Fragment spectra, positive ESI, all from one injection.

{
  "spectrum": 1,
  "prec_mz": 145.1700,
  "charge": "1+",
  "ms2": [[55.0551,289],[58.0660,286],[62.9298,788],[64.9280,402],[72.0815,1060,"C4H10N+ loss of C4H11N"],[84.9602,707],[99.0445,272],[100.0761,260],[100.1125,9999,"C6H14N+ loss of C2H7N"],[101.1159,874],[102.9707,253],[103.9560,1294],[105.9540,573],[121.9664,4177],[122.0195,2990],[123.9646,2115],[128.0195,268],[128.1436,313]]
}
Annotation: Ion C8H21N2+, likely [M+H]+ of C8H20N2; structure open. Estimated probability 0.92. Elutes at 145 s.
Ranked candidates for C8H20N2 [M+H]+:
- N,N'-diethylbutane-1,4-diamine, CCNCCCCNCC: 32%
- not listed: 68%

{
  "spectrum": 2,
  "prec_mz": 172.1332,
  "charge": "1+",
  "ms2": [[59.0500,400,"C3H7O+"],[67.0550,5771,"C5H7+"],[81.0705,526,"C6H9+ loss of C3H9NO2"],[83.0861,560,"C6H11+ loss of C3H7NO2"],[89.9404,399],[95.0860,713,"C7H11+ loss of C2H7NO2"],[100.1125,2802],[107.9508,557],[109.1015,9999,"C8H13+ loss of CH5NO2"],[110.1049,948],[113.1076,500],[119.0858,675,"C9H11+ loss of 2 H2O + NH3"],[128.1436,591],[130.9666,1789],[137.0961,577,"C9H13O+ loss of H2O + NH3"],[142.1465,1553],[148.9771,2026],[155.1067,1739,"C9H15O2+ loss of NH3"]]
}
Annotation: Composition C9H18NO2+; not identified further. Estimated probability 1.00. Elutes at 167 s.

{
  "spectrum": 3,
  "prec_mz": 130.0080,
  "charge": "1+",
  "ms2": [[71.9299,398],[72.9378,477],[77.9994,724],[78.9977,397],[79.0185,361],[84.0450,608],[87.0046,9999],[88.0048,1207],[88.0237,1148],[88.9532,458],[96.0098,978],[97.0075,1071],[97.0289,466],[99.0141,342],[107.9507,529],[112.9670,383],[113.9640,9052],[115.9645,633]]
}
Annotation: Unknown. Elutes at 217 s.

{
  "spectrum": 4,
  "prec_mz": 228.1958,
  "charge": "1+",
  "ms2": [[55.0550,1802,"C4H7+"],[67.0550,2236,"C5H7+"],[69.0706,2673,"C5H9+"],[81.0705,3725,"C6H9+"],[83.0862,3437,"C6H11+"],[90.9772,1340],[93.0704,1394,"C7H9+"],[95.0860,9999,"C7H11+"],[97.0652,1118,"C6H9O+"],[97.1017,2451,"C7H13+"],[109.1015,6342,"C8H13+"],[111.0807,1651,"C7H11O+"],[119.0858,1867,"C9H11+"],[133.1014,2192,"C10H13+ loss of C3H13NO2"],[147.1170,1177,"C11H15+ loss of C2H11NO2"],[163.9403,1877],[175.1481,4682,"C13H19+ loss of 2 H2O + NH3"],[193.1591,2461,"C13H21O+ loss of H2O + NH3"]]
}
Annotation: Composition C13H26NO2+; not identified further. Estimated probability 1.00. Elutes at 258 s.

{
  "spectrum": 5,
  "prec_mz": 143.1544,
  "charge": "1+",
  "ms2": [[58.0659,640,"C3H8N+ loss of C5H11N"],[62.9298,1054],[70.0133,1135],[72.0815,5190,"C4H10N+ loss of C4H9N"],[79.0185,4397],[84.9603,3715],[85.0766,715,"C4H9N2+ loss of C4H10"],[86.0970,820,"C5H12N+ loss of C3H7N"],[88.0237,1701],[98.0968,1175,"C6H12N+ loss of C2H7N"],[100.1125,9999,"C6H14N+ loss of C2H5N"],[102.9706,637],[103.9560,2180],[114.1154,8647],[115.1188,637],[120.0239,939],[121.9664,7348],[143.1543,2016,"C8H19N2+ (precursor)"]]
}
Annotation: Composition C8H19N2+; not identified further. Estimated probability 0.90. Elutes at 262 s.

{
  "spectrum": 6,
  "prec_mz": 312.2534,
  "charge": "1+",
  "ms2": [[57.0707,9213,"C4H9+"],[67.0550,5541,"C5H7+"],[69.0706,5927,"C5H9+"],[71.0862,4812,"C5H11+"],[81.0705,9999,"C6H9+"],[83.0861,5927,"C6H11+"],[95.0860,9628,"C7H11+"],[97.1017,5048,"C7H13+"],[109.1015,9272,"C8H13+"],[111.1171,3025,"C8H15+"],[121.1014,4167,"C9H13+"],[123.1170,5327,"C9H15+"],[133.1013,3134,"C10H13+"],[135.1170,3383,"C10H15+"],[172.1332,3569,"C9H18NO2+"],[245.2267,4121],[263.2370,3332],[279.2322,4253]]
}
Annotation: Composition C18H34NO3+; not identified further. Estimated probability 1.00. Elutes at 279 s.

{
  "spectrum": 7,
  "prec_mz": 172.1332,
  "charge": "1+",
  "ms2": [[67.0550,5029,"C5H7+"],[72.0814,538],[83.0861,545,"C6H11+ loss of C3H7NO2"],[86.0970,569],[95.0861,643,"C7H11+ loss of C2H7NO2"],[100.1126,6391],[101.1159,472],[109.1016,9999,"C8H13+ loss of CH5NO2"],[110.1048,1028],[113.1077,513],[119.0858,591,"C9H11+ loss of 2 H2O + NH3"],[128.1436,1664],[130.9666,847],[142.1466,1832],[148.9770,1003],[149.9405,1003],[150.0142,937],[155.1066,1752,"C9H15O2+ loss of NH3"]]
}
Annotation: Composition C9H18NO2+; not identified further. Estimated probability 1.00. Elutes at 287 s.

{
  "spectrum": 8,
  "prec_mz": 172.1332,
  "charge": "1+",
  "ms2": [[67.0550,5283,"C5H7+"],[81.0704,697,"C6H9+ loss of C3H9NO2"],[86.0970,638],[95.0861,656,"C7H11+ loss of C2H7NO2"],[100.1125,7275],[101.1159,878],[109.1015,9999,"C8H13+ loss of CH5NO2"],[110.1049,920],[119.0858,845,"C9H11+ loss of 2 H2O + NH3"],[122.0193,793],[128.1436,1548],[130.9666,850],[131.9300,770],[142.1466,1234],[148.9771,991],[149.9403,1250],[150.0144,1188],[155.1066,1857,"C9H15O2+ loss of NH3"]]
}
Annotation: Composition C9H18NO2+; not identified further. Estimated probability 1.00. Elutes at 297 s.

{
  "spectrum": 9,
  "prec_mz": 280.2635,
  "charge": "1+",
  "ms2": [[55.0550,3047,"C4H7+"],[60.0452,3244,"C2H6NO+"],[67.0550,4992,"C5H7+"],[69.0705,7655,"C5H9+"],[81.0704,9999,"C6H9+"],[82.9455,5873],[83.0862,7206,"C6H11+"],[85.1018,4746,"C6H13+"],[90.9772,4006],[95.0861,8163,"C7H11+"],[97.1016,6440,"C7H13+"],[109.1014,6420,"C8H13+"],[111.1173,3562,"C8H15+"],[119.0857,4121,"C9H11+"],[240.2683,7314],[245.2264,3933,"C18H29+ loss of H2O + NH3"],[263.2374,4553,"C18H31O+ loss of NH3"],[280.2632,3557,"C18H34NO+ (precursor)"]]
}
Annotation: Composition C18H34NO+; not identified further. Estimated probability 1.00. Elutes at 300 s.

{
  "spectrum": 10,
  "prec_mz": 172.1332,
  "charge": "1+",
  "ms2": [[67.0550,5712,"C5H7+"],[83.0861,674,"C6H11+ loss of C3H7NO2"],[86.0971,834],[100.1125,7533],[101.1158,668],[109.1015,9999,"C8H13+ loss of CH5NO2"],[110.1049,1088],[119.0858,743,"C9H11+ loss of 2 H2O + NH3"],[122.0195,793],[128.1435,1828],[130.9666,873],[131.9301,650],[137.0962,869,"C9H13O+ loss of H2O + NH3"],[142.1466,773],[148.9771,1076],[149.9404,1119],[150.0143,1167],[155.1067,1894,"C9H15O2+ loss of NH3"]]
}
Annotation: Composition C9H18NO2+; not identified further. Estimated probability 1.00. Elutes at 308 s.

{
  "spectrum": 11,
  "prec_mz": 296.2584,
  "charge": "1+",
  "ms2": [[57.0707,1371,"C4H9+"],[67.0549,3889,"C5H7+"],[69.0706,1821,"C5H9+"],[71.0862,3838,"C5H11+"],[81.0705,7582,"C6H9+"],[83.0861,2339,"C6H11+"],[95.0860,9999,"C7H11+"],[97.1016,1529,"C7H13+"],[99.0809,3237,"C6H11O+"],[109.1015,4399,"C8H13+"],[121.1014,1516,"C9H13+"],[123.1171,1474,"C9H15+"],[135.1169,1477,"C10H15+"],[147.1168,2868,"C11H15+"],[261.2213,1105,"C18H29O+ loss of H2O + NH3"],[279.2318,6904,"C18H31O2+ loss of NH3"],[280.2351,1672],[296.2582,1887,"C18H34NO2+ (precursor)"]]
}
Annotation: Composition C18H34NO2+; not identified further. Estimated probability 0.99. Elutes at 314 s.

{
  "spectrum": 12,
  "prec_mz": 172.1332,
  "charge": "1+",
  "ms2": [[67.0550,5112,"C5H7+"],[72.0814,591],[81.0705,521,"C6H9+ loss of C3H9NO2"],[83.0861,492,"C6H11+ loss of C3H7NO2"],[95.0860,667,"C7H11+ loss of C2H7NO2"],[100.1125,6513],[109.1015,9999,"C8H13+ loss of CH5NO2"],[110.1049,796],[119.0858,791,"C9H11+ loss of 2 H2O + NH3"],[122.0193,528],[128.1435,1700],[130.9666,839],[131.9299,668],[137.0960,837,"C9H13O+ loss of H2O + NH3"],[148.9771,1051],[149.9404,832],[150.0142,890],[155.1066,1805,"C9H15O2+ loss of NH3"]]
}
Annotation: Composition C9H18NO2+; not identified further. Estimated probability 1.00. Elutes at 318 s.

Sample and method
Instrument: Q Exactive
Study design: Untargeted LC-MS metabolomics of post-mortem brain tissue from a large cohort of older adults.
Run type: blank
Title: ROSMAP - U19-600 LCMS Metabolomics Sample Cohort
